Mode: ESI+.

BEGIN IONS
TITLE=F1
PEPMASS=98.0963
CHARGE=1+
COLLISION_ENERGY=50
42.034 41 C2H4N+ (loss of C4H8)
55.054 52 C4H7+ (loss of C2H5N)
98.096 100 precursor
END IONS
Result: Ion formula C6H12N+; adduct and structure open. This ion alone may not settle the call. tR 1072 s.

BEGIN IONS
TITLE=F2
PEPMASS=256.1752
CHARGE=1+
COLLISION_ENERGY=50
56.949 83
89.059 100 C4H9O2+
106.021 83
163.133 99 C8H19O3+ (loss of C2H7NO3)
END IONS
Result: Ion formula C10H26NO6+; adduct and structure open. This ion alone may not settle the call. tR 1147 s.

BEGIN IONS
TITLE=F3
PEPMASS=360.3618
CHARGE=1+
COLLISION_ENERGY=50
62.950 23
66.039 25
70.909 22
91.054 100 C7H7+
151.035 29
360.363 55 precursor
END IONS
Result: Ion formula C25H46N+; adduct and structure open. tR 1150 s.

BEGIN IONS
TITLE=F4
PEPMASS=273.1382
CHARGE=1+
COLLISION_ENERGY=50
167.073 66 C12H9N+•
180.081 100 C13H10N+ (loss of C6H7N)
181.090 37
273.139 47 precursor
END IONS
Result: Ion formula C19H17N2+; adduct and structure open. tR 1193 s.

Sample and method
Organism or sample type: Homo sapiens (uninfected)
Instrument: Thermo Orbitrap Exploris 240
Sample: health: uninfected; treatment: vehicle (DMSO); time: 8 h; material: red blood cells; chromatography: HILIC; Atlantis Premier BEH Z-HILIC (100 x 2.1mm, 1.7um)
Data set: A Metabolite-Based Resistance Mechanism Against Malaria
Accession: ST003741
